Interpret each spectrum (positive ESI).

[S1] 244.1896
over 33% at m/z 226.1789 [C13H24NO2+ (loss of H2O)].
8 to 33% at m/z 81.0695 [C6H9+ (loss of C7H17NO3)] 83.0850 [C6H11+ (loss of C7H15NO3)] 163.1472 [C12H19+ (loss of CH7NO3)] 180.1737 [C12H22N+ (loss of CH2O2 + H2O)] 181.1578 [C12H21O+ (loss of CH5NO2)].
up to 8% at m/z 57.0699 67.0540 69.0696 93.0694 95.0850 [C7H11+ (loss of C6H15NO3)] 97.0642 97.1007 [C7H13+ (loss of C6H13NO3)] 107.0850 [C8H11+ (loss of C5H15NO3)] 107.9663 109.1005 111.0798 121.1004 [C9H13+ (loss of C4H13NO3)] 173.1316 [C13H17+ (loss of H9NO3)] 198.1842 [C12H24NO+ (loss of CH2O2)] 208.1682 227.1629.
Assignment: Ion C13H26NO3+, likely [M+H]+ of C13H25NO3; structure open. Confidence 0.99. Retention time: 10.0 min.
Possible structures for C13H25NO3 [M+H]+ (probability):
  13-amino-13-oxotridecanoic acid, NC(=O)CCCCCCCCCCCC(=O)O (in silico) (0.21)
  none of these (0.79)

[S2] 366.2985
over 33% at m/z 331.2614 [C22H35O2+ (loss of H2O + NH3)] 348.2885 [C22H38NO2+ (loss of H2O)] 349.2716 [C22H37O3+ (loss of NH3)].
8 to 33% at m/z 57.0699 [C4H9+] 67.0540 [C5H7+] 69.0696 [C5H9+] 71.0852 [C5H11+] 81.0695 [C6H9+] 83.0851 [C6H11+] 93.0695 [C7H9+] 95.0487 [C6H7O+] 95.0850 [C7H11+] 109.1006 [C8H13+] 119.0848 [C9H11+] 121.1006 [C9H13+] 133.1004 [C10H13+] 135.1161 [C10H15+] 177.1263 [C12H17O+ (loss of C10H23NO2)] 237.1473 [C14H21O3+ (loss of C8H19N)] 303.2660 [C21H35O+ (loss of CH5NO2)] 313.2513 [C22H33O+ (loss of 2 H2O + NH3)] 366.3003 [precursor].
Assignment: Composition C22H40NO3+; not identified further. Confidence 0.99. Retention time: 10.1 min.

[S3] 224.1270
over 33% at m/z 165.0538 [C9H9O3+ (loss of C3H9N)] 224.1269 [precursor].
8 to 33% at m/z 58.0651 [C3H8N+ (loss of C9H10O3)] 93.0694 [C7H9+ (loss of C5H9NO3)] 121.0641 [C8H9O+ (loss of C4H9NO2)].
up to 8% at m/z 60.0807 [C3H10N+ (loss of C9H8O3)] 79.0538 [C6H7+ (loss of C6H11NO3)] 89.0592 91.0537 [C7H7+ (loss of C5H11NO3)] 113.9630 119.0485 [C8H7O+ (loss of C4H11NO2)] 155.9739 156.9826 159.9686 177.9556 200.9712 207.1369.
Assignment: Composition C12H18NO3+; not identified further. Confidence 1.00. Retention time: 10.1 min.

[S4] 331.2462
over 33% at m/z 119.0849 [C9H11+] 137.0955 [C9H13O+ (loss of C9H22O4)] 165.0902 [C10H13O2+ (loss of C8H22O3)] 183.1008 201.1111 [C10H17O4+ (loss of C8H18O)].
8 to 33% at m/z 95.0850 [C7H11+] 109.1006 [C8H13+] 147.0798 [C10H11O+ (loss of C8H24O4)] 155.1059 [C9H15O2+ (loss of C9H20O3)] 239.1628.
up to 8% at m/z 57.0698 67.0540 88.0753 91.0537 [C7H7+] 93.0694 [C7H9+] 101.0230 [C4H5O3+] 106.0858 139.1113 211.1680 [C13H23O2+ (loss of C5H12O3)] 215.1638 257.1732 [C14H25O4+ (loss of C4H10O)] 313.3280.
Assignment: Ion C18H35O5+, likely [M+H]+ of C18H34O5; structure open. Confidence 0.99. Retention time: 10.1 min.
Possible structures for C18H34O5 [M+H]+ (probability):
  CCCCOC(=O)CCCCCCC(O)CC(=O)OCCCC (in silico) (0.13)
  none of these (0.87)

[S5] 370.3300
over 33% at m/z 81.0695 [C6H9+] 95.0850 [C7H11+] 109.1007 [C8H13+] 243.1942 [C14H27O3+ (loss of C8H17N)] 335.2925 [C22H39O2+ (loss of H2O + NH3)] 352.3195 [C22H42NO2+ (loss of H2O)].
8 to 33% at m/z 57.0699 [C4H9+] 67.0540 [C5H7+] 69.0696 [C5H9+] 83.0851 [C6H11+] 97.1007 [C7H13+] 107.0849 [C8H11+] 121.1005 [C9H13+] 123.1162 [C9H15+] 127.1111 [C8H15O+] 137.1320 [C10H17+] 175.1471 [C13H19+ (loss of C9H25NO3)] 226.1792 [C13H24NO2+ (loss of C9H20O)] 228.1945 [C13H26NO2+ (loss of C9H18O)] 242.2110 [C14H28NO2+ (loss of C8H16O)] 285.0081 317.2824 [C22H37O+ (loss of 2 H2O + NH3)].
Assignment: Composition C22H44NO3+; not identified further. Confidence 0.97. Retention time: 10.1 min.

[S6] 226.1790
over 33% at m/z 163.1472 [C12H19+ (loss of CH5NO2)] 180.1737 [C12H22N+ (loss of CH2O2)] 226.1791 [precursor].
8 to 33% at m/z 67.0540 [C5H7+ (loss of C8H17NO2)] 69.0696 [C5H9+ (loss of C8H15NO2)] 81.0695 [C6H9+ (loss of C7H15NO2)] 83.0851 [C6H11+ (loss of C7H13NO2)] 90.9761 93.0694 [C7H9+ (loss of C6H15NO2)] 95.0850 [C7H11+ (loss of C6H13NO2)] 97.0643 [C6H9O+ (loss of C7H15NO)] 97.1007 [C7H13+ (loss of C6H11NO2)] 107.0849 [C8H11+ (loss of C5H13NO2)] 121.1005 [C9H13+ (loss of C4H11NO2)] 173.1314 [C13H17+ (loss of 2 H2O + NH3)] 181.1576 [C12H21O+ (loss of CH3NO)] 198.1842 [C12H24NO+ (loss of CO)].
up to 8% at m/z 57.0699 [C4H9+ (loss of C9H15NO2)] 91.0537 [C7H7+ (loss of C6H17NO2)] 111.0799 [C7H11O+ (loss of C6H13NO)] 124.1114 [C8H14N+ (loss of C5H10O2)] 131.0850 [C10H11+ (loss of C3H13NO2)].
Assignment: Composition C13H24NO2+; not identified further. Confidence 1.00. Retention time: 10.1 min.

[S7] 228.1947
over 33% at m/z 81.0695 [C6H9+ (loss of C7H17NO2)] 83.0851 [C6H11+ (loss of C7H15NO2)] 95.0850 [C7H11+ (loss of C6H15NO2)] 109.1006 [C8H13+ (loss of C5H13NO2)] 175.1472 [C13H19+ (loss of 2 H2O + NH3)].
8 to 33% at m/z 55.0543 [C4H7+ (loss of C9H19NO2)] 67.0540 [C5H7+ (loss of C8H19NO2)] 69.0696 [C5H9+ (loss of C8H17NO2)] 93.0693 [C7H9+ (loss of C6H17NO2)] 97.0642 [C6H9O+ (loss of C7H17NO)] 97.1007 [C7H13+ (loss of C6H13NO2)] 111.0799 [C7H11O+ (loss of C6H15NO)] 119.0848 [C9H11+ (loss of C4H15NO2)] 133.1005 [C10H13+ (loss of C3H13NO2)] 137.0955 147.1161 [C11H15+ (loss of C2H11NO2)] 151.1474 [C11H19+ (loss of C2H7NO2)] 193.1578 [C13H21O+ (loss of H2O + NH3)] 211.1683 [C13H23O2+ (loss of NH3)] 228.1953 [precursor].
up to 8% at m/z 123.1161 [C9H15+ (loss of C4H11NO2)] 149.1315 [C11H17+ (loss of C2H9NO2)].
Assignment: Composition C13H26NO2+; not identified further. Confidence 1.00. Retention time: 10.1 min.

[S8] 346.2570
over 33% at m/z 153.0901 [C9H13O2+ (loss of C9H23NO3)] 181.0850 [C10H13O3+ (loss of C8H23NO2)] 199.0955 255.1579.
8 to 33% at m/z 91.0537 [C7H7+] 107.0850 [C8H11+] 125.0954 [C8H13O+] 135.0797 [C9H11O+] 209.1520 254.2465 [C16H32NO+ (loss of C2H4O4)].
up to 8% at m/z 55.0543 57.0698 71.0488 81.0696 [C6H9+] 83.0848 85.0643 93.0694 [C7H9+] 113.0591 [C6H9O2+] 163.0748 283.1875 338.6539.
Assignment: Ion C18H36NO5+, likely [M+NH4]+ of C18H32O5; structure open. Confidence 0.94. Retention time: 10.2 min.

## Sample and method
Run type: blank
Method: laboratory 30
Data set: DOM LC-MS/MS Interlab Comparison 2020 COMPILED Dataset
